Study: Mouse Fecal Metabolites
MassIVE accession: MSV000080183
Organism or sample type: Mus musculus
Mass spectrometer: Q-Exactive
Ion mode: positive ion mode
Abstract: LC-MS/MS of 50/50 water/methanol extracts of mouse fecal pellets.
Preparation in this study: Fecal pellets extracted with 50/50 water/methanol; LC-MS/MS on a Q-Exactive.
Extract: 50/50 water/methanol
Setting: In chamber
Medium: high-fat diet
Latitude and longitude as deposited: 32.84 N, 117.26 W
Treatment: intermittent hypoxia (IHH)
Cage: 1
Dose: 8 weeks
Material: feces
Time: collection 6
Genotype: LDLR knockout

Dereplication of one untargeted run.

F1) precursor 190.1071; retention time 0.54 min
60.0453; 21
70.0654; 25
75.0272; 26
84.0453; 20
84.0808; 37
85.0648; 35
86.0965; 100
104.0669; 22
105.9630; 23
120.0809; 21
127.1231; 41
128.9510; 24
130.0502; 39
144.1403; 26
Composition C8H16NO4+; not identified further. Class: Carboxylic acids and derivatives.
Peak formulas, by exact mass: 60.0453 C2H6NO+ (loss of C6H10O3); 70.0654 C4H8N+ (loss of C4H8O4); 84.0453 C4H6NO+ (loss of C4H10O3); 84.0808 C5H10N+ (loss of C3H6O4); 85.0648 C5H9O+ (loss of C3H7NO3); 86.0965 C5H12N+ (loss of C3H4O4); 130.0502 C5H8NO3+ (loss of C3H8O)

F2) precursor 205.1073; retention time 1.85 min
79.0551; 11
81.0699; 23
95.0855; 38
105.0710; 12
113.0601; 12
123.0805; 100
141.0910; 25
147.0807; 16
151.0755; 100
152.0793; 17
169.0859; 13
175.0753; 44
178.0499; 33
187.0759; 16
Ion C9H17O5+, likely [M+H]+ of C9H16O5; structure open.
Possible structures for C9H16O5 [M+H]+ (probability): 4-hydroxynonanedioic acid, O=C(O)CCCCC(O)CCC(=O)O: 0.14; 3-hydroxynonanedioic acid, O=C(O)CCCCCC(O)CC(=O)O (in silico): 0.03; not listed: 0.83
Peak formulas, by exact mass: 79.0551 C6H7+ (loss of C3H10O5); 81.0699 C6H9+ (loss of C3H8O5); 95.0855 C7H11+ (loss of C2H6O5); 113.0601 C6H9O2+ (loss of C3H8O3); 123.0805 C8H11O+ (loss of CH6O4); 141.0910 C8H13O2+ (loss of CH2O2 + H2O); 151.0755 C9H11O2+ (loss of 3 H2O); 169.0859 C9H13O3+ (loss of 2 H2O)

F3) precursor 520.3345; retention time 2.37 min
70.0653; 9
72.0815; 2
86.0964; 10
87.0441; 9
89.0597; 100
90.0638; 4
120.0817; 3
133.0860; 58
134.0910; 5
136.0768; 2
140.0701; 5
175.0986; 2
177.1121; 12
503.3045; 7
Composition C22H50NO12+; not identified further.
Peak formulas, by exact mass: 87.0441 C4H7O2+; 89.0597 C4H9O2+; 133.0860 C6H13O3+; 177.1121 C8H17O4+; 503.3045 C22H47O12+ (loss of NH3)

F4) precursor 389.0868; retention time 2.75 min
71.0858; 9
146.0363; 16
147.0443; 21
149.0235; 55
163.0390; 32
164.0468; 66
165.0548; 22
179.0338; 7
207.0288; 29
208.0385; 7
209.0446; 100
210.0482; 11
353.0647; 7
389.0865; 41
Composition C19H17O9+; not identified further.
Peak formulas, by exact mass: 146.0363 C9H6O2+•; 147.0443 C9H7O2+; 149.0235 C8H5O3+; 163.0390 C9H7O3+; 164.0468 C9H8O3+•; 165.0548 C9H9O3+; 179.0338 C9H7O4+; 207.0288 C10H7O5+ (loss of C9H10O4); 209.0446 C10H9O5+ (loss of C9H8O4); 353.0647 C19H13O7+ (loss of 2 H2O); 389.0865 precursor

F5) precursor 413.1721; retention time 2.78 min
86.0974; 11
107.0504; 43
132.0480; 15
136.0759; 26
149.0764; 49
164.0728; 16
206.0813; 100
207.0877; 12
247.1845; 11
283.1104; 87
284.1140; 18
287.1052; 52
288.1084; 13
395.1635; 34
Ion C19H29N2O6S+, likely [M+H]+ of C19H28N2O6S; structure open.
Possible structures for C19H28N2O6S [M+H]+ (probability): CC(C)(CO)C(O)C(=O)NCCC(=O)NCCSC(=O)Cc1ccc(O)cc1 (in silico): 0.17; not listed: 0.83
Peak formulas, by exact mass: 86.0974 C5H12N+; 132.0480 C5H10NOS+; 136.0759 C8H10NO+; 206.0813 C11H12NO3+; 283.1104 C13H19N2O3S+ (loss of C6H10O3); 287.1052 C12H19N2O4S+ (loss of C7H10O2); 395.1635 C19H27N2O5S+ (loss of H2O)

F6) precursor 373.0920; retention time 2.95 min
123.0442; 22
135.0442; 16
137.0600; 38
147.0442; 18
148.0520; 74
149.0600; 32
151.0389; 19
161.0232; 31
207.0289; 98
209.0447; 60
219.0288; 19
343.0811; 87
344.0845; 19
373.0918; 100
Ion C19H17O8+, likely [M+H]+ of C19H16O8; structure open.
Possible structures for C19H16O8 [M+H]+ (probability): COc1c2c(cc3ccc(=O)oc13)OC(c1ccc(O)c(O)c1)C(CO)O2: 0.14; COc1cc2ccc(=O)oc2c2c1OC(c1ccc(O)c(O)c1)C(CO)O2 (in silico): 0.05; COc1cc2ccc(=O)oc2c2c1OC(CO)C(c1ccc(O)c(O)c1)O2 (in silico): 0.03; not listed: 0.78
Peak formulas, by exact mass: 123.0442 C7H7O2+; 135.0442 C8H7O2+; 137.0600 C8H9O2+; 147.0442 C9H7O2+; 148.0520 C9H8O2+•; 149.0600 C9H9O2+; 151.0389 C8H7O3+; 161.0232 C9H5O3+; 207.0289 C10H7O5+ (loss of C9H10O3); 209.0447 C10H9O5+ (loss of C9H8O3); 219.0288 C11H7O5+ (loss of C8H10O3); 343.0811 C18H15O7+ (loss of CH2O); 373.0918 precursor

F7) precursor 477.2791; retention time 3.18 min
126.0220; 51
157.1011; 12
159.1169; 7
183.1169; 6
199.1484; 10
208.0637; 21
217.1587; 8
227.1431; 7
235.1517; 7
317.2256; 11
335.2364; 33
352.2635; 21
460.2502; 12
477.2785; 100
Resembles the [M+H-2H2O]+ spectrum of a known compound (CC(CCC(=O)NCCS(=O)(=O)O)C1CCC2C3C(O)CC4CC(=O)CCC4(C)C3CC(O)C12C, m/z 478.2622); the precursor differs by +HN -O. That gives C26H41N2O4S+. The formula is firmer than the structure.
Peak formulas, by exact mass: 126.0220 C2H8NO3S+; 157.1011 C12H13+; 159.1169 C12H15+; 183.1169 C14H15+; 199.1484 C15H19+; 208.0637 C7H14NO4S+; 227.1431 C16H19O+; 235.1517 C15H23S+; 352.2635 C24H34NO+ (loss of C2H7NO3S); 460.2502 C26H38NO4S+ (loss of NH3); 477.2785 precursor

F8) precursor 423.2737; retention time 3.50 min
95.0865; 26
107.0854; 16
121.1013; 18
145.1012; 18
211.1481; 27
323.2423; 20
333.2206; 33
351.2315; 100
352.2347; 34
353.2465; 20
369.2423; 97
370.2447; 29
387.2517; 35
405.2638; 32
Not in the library, but it fragments like 3a-7,12-diketo-cholanic-acid (CC(CCC(=O)O)C1CCC2C3C(=O)CC4CC(O)CCC4(C)C3CC(=O)C12C) offset by +18.0106 = +H2O. That gives C24H39O6+. The link is tentative.
Peak formulas, by exact mass: 95.0865 C7H11+; 107.0854 C8H11+; 121.1013 C9H13+; 145.1012 C11H13+; 211.1481 C16H19+; 323.2423 C16H35O6+ (loss of C8H4); 351.2315 C24H31O2+ (loss of H8O4); 369.2423 C24H33O3+ (loss of 3 H2O); 405.2638 C24H37O5+ (loss of H2O)

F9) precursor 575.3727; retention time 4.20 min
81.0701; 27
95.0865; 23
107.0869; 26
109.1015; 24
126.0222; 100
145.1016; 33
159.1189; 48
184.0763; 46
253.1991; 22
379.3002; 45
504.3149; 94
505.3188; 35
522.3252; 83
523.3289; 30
Level 4: C29H51NO7S | [M+NH4]+.
Peak formulas, by exact mass: 81.0701 C6H9+; 95.0865 C7H11+; 109.1015 C8H13+; 126.0222 C2H8NO3S+; 145.1016 C11H13+; 184.0763 C12H10NO+; 253.1991 C16H29S+; 504.3149 C29H46NO4S+ (loss of H9NO3); 522.3252 C29H48NO5S+ (loss of 2 H2O + NH3)

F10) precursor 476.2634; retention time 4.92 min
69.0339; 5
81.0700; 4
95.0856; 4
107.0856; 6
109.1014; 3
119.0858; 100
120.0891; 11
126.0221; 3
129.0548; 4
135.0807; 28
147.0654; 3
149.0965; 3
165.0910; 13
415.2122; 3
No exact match. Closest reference: Eplerenone, COC(=O)C1C=C2CC(=O)CCC2(C)C23OC2CC2(C)C(CCC24CCC(=O)O4)C13 ([M+NH4]+ 432.2381), shifted by +44.0262 (+C2H4O). Ion C26H38NO7+, neutral C26H34O7. The link is tentative.
Peak formulas, by exact mass: 69.0339 C4H5O+; 107.0856 C8H11+; 119.0858 C9H11+; 129.0548 C6H9O3+; 135.0807 C9H11O+; 147.0654 C6H11O4+; 149.0965 C10H13O+; 415.2122 C24H31O6+ (loss of C2H7NO)
